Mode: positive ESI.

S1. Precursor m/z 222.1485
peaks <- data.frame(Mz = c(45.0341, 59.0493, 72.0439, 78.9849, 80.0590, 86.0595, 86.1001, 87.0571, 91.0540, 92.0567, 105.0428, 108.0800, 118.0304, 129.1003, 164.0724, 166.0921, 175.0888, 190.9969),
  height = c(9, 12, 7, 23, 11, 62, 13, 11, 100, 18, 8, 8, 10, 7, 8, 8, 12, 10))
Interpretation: Ion formula C13H20NO2+; adduct and structure open. Elutes at 27.8 min.
Peak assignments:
m/z 108.0800 C7H10N+
m/z 91.0540 C7H7+
m/z 86.0595 C4H8NO+
m/z 72.0439 C3H6NO+
m/z 59.0493 C3H7O+
m/z 45.0341 C2H5O+

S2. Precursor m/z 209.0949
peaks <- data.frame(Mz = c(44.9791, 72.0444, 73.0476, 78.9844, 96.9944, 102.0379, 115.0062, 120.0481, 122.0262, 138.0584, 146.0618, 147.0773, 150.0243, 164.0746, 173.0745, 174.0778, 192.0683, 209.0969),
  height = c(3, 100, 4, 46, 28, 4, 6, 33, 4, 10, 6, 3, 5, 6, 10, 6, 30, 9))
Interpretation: C7H17N2O3S+; most likely C7H16N2O3S as [M+H]+. No structure assigned. Elutes at 27.9 min.
Peak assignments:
m/z 209.0969 C7H17N2O3S+ (precursor)
m/z 192.0683 C7H14NO3S+ (loss of NH3)
m/z 173.0745 C7H13N2OS+ (loss of 2 H2O)
m/z 164.0746 C6H14NO2S+ (loss of CH3NO)
m/z 146.0618 C6H12NOS+ (loss of CH5NO2)
m/z 138.0584 C4H12NO2S+ (loss of C3H5NO)
m/z 122.0262 C3H8NO2S+ (loss of C4H9NO)
m/z 120.0481 C4H10NOS+ (loss of C3H7NO2)
m/z 102.0379 C4H8NS+
m/z 96.9944 CH5O3S+
m/z 78.9844 CH3O2S+
m/z 72.0444 C3H6NO+

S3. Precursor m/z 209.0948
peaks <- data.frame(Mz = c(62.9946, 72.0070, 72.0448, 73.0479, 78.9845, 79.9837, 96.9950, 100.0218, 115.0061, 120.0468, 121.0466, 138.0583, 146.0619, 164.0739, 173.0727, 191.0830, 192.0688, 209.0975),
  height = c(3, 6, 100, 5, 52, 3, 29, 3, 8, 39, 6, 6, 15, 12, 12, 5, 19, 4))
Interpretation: C7H17N2O3S+; most likely C7H16N2O3S as [M+H]+. No structure assigned. Elutes at 27.7 min.
Peak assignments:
m/z 209.0975 C7H17N2O3S+ (precursor)
m/z 192.0688 C7H14NO3S+ (loss of NH3)
m/z 173.0727 C7H13N2OS+ (loss of 2 H2O)
m/z 164.0739 C6H14NO2S+ (loss of CH3NO)
m/z 146.0619 C6H12NOS+ (loss of CH5NO2)
m/z 138.0583 C4H12NO2S+ (loss of C3H5NO)
m/z 120.0468 C4H10NOS+ (loss of C3H7NO2)
m/z 96.9950 CH5O3S+
m/z 78.9845 CH3O2S+
m/z 72.0448 C3H6NO+
m/z 72.0070 C2H2NO2+

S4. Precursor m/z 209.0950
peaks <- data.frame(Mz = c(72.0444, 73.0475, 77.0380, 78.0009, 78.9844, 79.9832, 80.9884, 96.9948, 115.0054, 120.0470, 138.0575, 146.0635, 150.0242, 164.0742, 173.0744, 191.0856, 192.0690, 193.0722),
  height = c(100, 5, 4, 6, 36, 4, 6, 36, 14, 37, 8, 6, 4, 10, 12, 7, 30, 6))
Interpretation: C7H17N2O3S+; most likely C7H16N2O3S as [M+H]+. No structure assigned. Elutes at 27.9 min.
Peak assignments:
m/z 192.0690 C7H14NO3S+ (loss of NH3)
m/z 191.0856 C7H15N2O2S+ (loss of H2O)
m/z 173.0744 C7H13N2OS+ (loss of 2 H2O)
m/z 164.0742 C6H14NO2S+ (loss of CH3NO)
m/z 146.0635 C6H12NOS+ (loss of CH5NO2)
m/z 138.0575 C4H12NO2S+ (loss of C3H5NO)
m/z 120.0470 C4H10NOS+ (loss of C3H7NO2)
m/z 96.9948 CH5O3S+
m/z 78.9844 CH3O2S+
m/z 78.0009 CH4NOS+
m/z 72.0444 C3H6NO+

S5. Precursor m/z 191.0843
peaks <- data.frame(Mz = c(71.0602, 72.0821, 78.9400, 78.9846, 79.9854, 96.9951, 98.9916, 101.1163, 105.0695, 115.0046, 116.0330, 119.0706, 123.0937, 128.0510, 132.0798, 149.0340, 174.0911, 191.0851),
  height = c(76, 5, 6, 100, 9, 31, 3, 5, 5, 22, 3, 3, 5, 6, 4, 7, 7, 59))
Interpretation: Ion formula C7H15N2O2S+; adduct and structure open. Another ion of the same compound would help confirm this. Elutes at 27.7 min.
Peak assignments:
m/z 191.0851 C7H15N2O2S+ (precursor)
m/z 78.9846 CH3O2S+
m/z 71.0602 C3H7N2+

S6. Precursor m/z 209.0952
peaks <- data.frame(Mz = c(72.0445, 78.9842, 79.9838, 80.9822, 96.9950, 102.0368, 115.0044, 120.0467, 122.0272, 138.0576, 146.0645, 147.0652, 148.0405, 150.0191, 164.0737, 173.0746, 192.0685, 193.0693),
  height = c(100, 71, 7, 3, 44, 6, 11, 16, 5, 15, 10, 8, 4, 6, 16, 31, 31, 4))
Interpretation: C7H17N2O3S+; most likely C7H16N2O3S as [M+H]+. No structure assigned. Elutes at 27.9 min.
Peak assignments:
m/z 192.0685 C7H14NO3S+ (loss of NH3)
m/z 173.0746 C7H13N2OS+ (loss of 2 H2O)
m/z 164.0737 C6H14NO2S+ (loss of CH3NO)
m/z 138.0576 C4H12NO2S+ (loss of C3H5NO)
m/z 122.0272 C3H8NO2S+ (loss of C4H9NO)
m/z 120.0467 C4H10NOS+ (loss of C3H7NO2)
m/z 102.0368 C4H8NS+
m/z 96.9950 CH5O3S+
m/z 78.9842 CH3O2S+
m/z 72.0445 C3H6NO+

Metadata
Source: Nepenthes x ventrata
Mass spectrometer: Bruker Daltonics maXis series
Study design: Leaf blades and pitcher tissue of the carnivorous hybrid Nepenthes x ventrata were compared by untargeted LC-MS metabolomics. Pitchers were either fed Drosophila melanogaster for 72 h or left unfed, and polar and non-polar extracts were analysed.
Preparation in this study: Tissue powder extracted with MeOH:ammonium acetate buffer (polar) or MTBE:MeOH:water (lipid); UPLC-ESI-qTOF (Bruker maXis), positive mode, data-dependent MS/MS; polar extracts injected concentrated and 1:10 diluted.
Extract: non-polar (MTBE)
Treatment: fed Drosophila melanogaster
Time: 72 h
Material: pitcher tissue
Method: diluted 1:10 injection, positive mode
Project: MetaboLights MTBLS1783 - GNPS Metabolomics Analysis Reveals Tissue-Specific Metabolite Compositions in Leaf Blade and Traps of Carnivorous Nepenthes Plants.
Keywords: GNPS Metabolomics MetaboLights
